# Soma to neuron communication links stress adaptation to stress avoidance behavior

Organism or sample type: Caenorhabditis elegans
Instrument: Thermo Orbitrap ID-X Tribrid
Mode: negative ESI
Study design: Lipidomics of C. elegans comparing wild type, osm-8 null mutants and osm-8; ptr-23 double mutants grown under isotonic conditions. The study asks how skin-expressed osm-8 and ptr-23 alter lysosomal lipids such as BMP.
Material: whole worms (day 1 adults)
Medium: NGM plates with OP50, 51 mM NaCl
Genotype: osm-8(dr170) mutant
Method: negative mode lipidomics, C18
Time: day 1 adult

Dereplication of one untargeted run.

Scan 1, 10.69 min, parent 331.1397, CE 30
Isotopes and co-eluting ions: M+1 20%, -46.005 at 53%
m/z 57.931: 7 / m/z 59.014: 100 C2H3O2- / m/z 87.009: 17 C3H3O3- / m/z 137.060: 7 C8H9O2- / m/z 169.183: 8 / m/z 271.120: 14 / m/z 307.365: 9
ID: Composition C15H23O8-; not identified further.

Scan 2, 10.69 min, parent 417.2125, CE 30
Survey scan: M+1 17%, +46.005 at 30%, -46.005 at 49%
m/z 59.014: 100 C2H3O2- / m/z 87.009: 10 C3H3O3- / m/z 97.066: 14 C6H9O- / m/z 113.061: 13 C6H9O2- / m/z 129.055: 10 C6H9O3- / m/z 237.830: 9
ID: Composition C20H33O9-; not identified further.

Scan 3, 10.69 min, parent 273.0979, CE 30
m/z 57.035: 26 C3H5O- / m/z 59.014: 100 C2H3O2- / m/z 72.972: 19 / m/z 87.009: 66 C3H3O3- / m/z 169.088: 44 C9H13O3- / m/z 213.077: 98 C10H13O5- (loss of C2H4O2) / m/z 273.098: 89 C12H17O7- (precursor)
ID: Composition C12H17O7-; not identified further.

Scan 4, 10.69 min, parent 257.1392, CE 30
m/z 57.035: 34 C3H5O- / m/z 59.014: 44 C2H3O2- / m/z 87.009: 45 C3H3O3- / m/z 153.092: 51 C9H13O2- / m/z 242.208: 21 / m/z 257.140: 100 C13H21O5- (precursor)
ID: Composition C13H21O5-; not identified further.

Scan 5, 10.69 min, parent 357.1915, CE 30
m/z 59.014: 100 C2H3O2- / m/z 87.009: 69 C3H3O3- / m/z 143.072: 24 C7H11O3- / m/z 333.715: 19 / m/z 357.190: 35 C18H29O7- (precursor)
ID: Composition C18H29O7-; not identified further.

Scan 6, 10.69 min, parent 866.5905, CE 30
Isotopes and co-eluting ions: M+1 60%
m/z 96.960: 14 / m/z 97.931: 7 / m/z 279.233: 19 C18H31O2- / m/z 281.249: 46 C18H33O2- / m/z 303.233: 100 C20H31O2- / m/z 305.251: 19 / m/z 787.827: 7 / m/z 792.557: 19 C45H79NO8P- (loss of C3H6O2)
ID: [M+CH3COO]- of PC 18:1_20:4, C46H82NO8P (rule-based lipid annotation).

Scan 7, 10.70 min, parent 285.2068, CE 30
m/z 57.035: 13 C3H5O- / m/z 59.014: 52 C2H3O2- / m/z 87.009: 19 C3H3O3- / m/z 181.179: 14 / m/z 198.953: 14 / m/z 267.200: 15 / m/z 285.208: 100 C16H29O4- (precursor)
ID: Composition C16H29O4-; not identified further.

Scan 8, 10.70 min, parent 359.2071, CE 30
m/z 59.014: 100 C2H3O2- / m/z 87.009: 24 C3H3O3- / m/z 87.045: 12 C4H7O2- / m/z 99.045: 15 C5H7O2- / m/z 101.943: 14
ID: Composition C18H31O7-; not identified further.

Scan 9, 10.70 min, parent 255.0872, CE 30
m/z 87.009: 100 C3H3O3- / m/z 97.020: 45 / m/z 199.185: 43
ID: Composition C12H15O6-; not identified further.

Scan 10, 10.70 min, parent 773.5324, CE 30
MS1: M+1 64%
m/z 152.997: 6 / m/z 171.006: 3 / m/z 235.986: 3 / m/z 260.798: 3 / m/z 281.249: 100 C18H33O2- / m/z 282.254: 9 / m/z 342.259: 3 / m/z 483.880: 3 / m/z 492.234: 3 / m/z 723.622: 10 / m/z 773.537: 23 C42H78O10P- (precursor)
ID: phosphatidylglycerol (or its isomer BMP); PG 18:1_18:1; C42H79O10P; [M-H]-. Double-bond positions are not determined.

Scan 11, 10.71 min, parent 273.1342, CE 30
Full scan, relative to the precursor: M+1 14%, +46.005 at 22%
m/z 57.035: 30 C3H5O- / m/z 59.014: 64 C2H3O2- / m/z 87.009: 36 C3H3O3- / m/z 113.061: 14 C6H9O2- / m/z 125.097: 14 C8H13O- / m/z 169.089: 20 / m/z 213.078: 50 C10H13O5- (loss of C3H8O) / m/z 239.867: 12 / m/z 260.190: 12 / m/z 269.019: 13 / m/z 273.135: 100 C13H21O6- (precursor)
ID: Composition C13H21O6-; not identified further.

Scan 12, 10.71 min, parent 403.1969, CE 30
m/z 57.035: 33 C3H5O- / m/z 59.014: 100 C2H3O2- / m/z 97.066: 40 C6H9O- / m/z 113.061: 32 C6H9O2- / m/z 403.195: 23 C19H31O9- (precursor)
ID: Composition C19H31O9-; not identified further.

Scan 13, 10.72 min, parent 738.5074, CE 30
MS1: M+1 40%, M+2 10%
m/z 140.012: 6 C2H7NO4P- / m/z 162.984: 3 / m/z 196.038: 5 C5H11NO5P- / m/z 277.178: 2 / m/z 277.185: 2 / m/z 277.217: 100 C18H29O2- / m/z 278.223: 7 / m/z 279.233: 8 C18H31O2- / m/z 281.248: 62 C18H33O2- / m/z 281.285: 3 / m/z 282.253: 5 / m/z 435.170: 3 / m/z 478.294: 4 C23H45NO7P- / m/z 644.321: 2 / m/z 662.953: 2 / m/z 666.428: 2 / m/z 738.507: 10 C41H73NO8P- (precursor)
ID: Head-group and chain ions give phosphatidylethanolamine: PE 18:1_18:3, C41H74NO8P, [M-H]-. Double-bond positions are not determined.

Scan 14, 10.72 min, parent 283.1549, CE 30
m/z 59.014: 72 C2H3O2- / m/z 97.066: 82 C6H9O- / m/z 99.045: 88 C5H7O2- / m/z 239.165: 88 C14H23O3- (loss of CO2) / m/z 283.157: 100 C15H23O5- (precursor)
ID: Composition C15H23O5-; not identified further.

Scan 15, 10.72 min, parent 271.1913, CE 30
m/z 59.014: 58 C2H3O2- / m/z 73.030: 26 C3H5O2- / m/z 87.009: 66 C3H3O3- / m/z 183.103: 30 C10H15O3- (loss of C5H12O) / m/z 253.180: 30 C15H25O3- (loss of H2O) / m/z 271.192: 100 C15H27O4- (precursor)
ID: Composition C15H27O4-; not identified further.

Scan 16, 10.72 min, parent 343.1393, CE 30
m/z 59.014: 100 C2H3O2- / m/z 87.009: 33 C3H3O3- / m/z 205.876: 28
ID: Composition C16H23O8-; not identified further.

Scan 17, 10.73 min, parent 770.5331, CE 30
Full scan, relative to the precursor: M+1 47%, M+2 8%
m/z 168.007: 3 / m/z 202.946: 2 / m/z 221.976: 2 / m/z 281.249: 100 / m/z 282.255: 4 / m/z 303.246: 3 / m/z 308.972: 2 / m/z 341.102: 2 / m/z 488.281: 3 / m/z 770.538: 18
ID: No confident match or formula.

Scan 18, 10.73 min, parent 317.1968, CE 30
m/z 57.035: 18 C3H5O- / m/z 59.014: 100 C2H3O2- / m/z 87.009: 29 C3H3O3- / m/z 99.045: 51 C5H7O2- / m/z 113.061: 17 C6H9O2- / m/z 143.073: 15
ID: Composition C16H29O6-; not identified further.
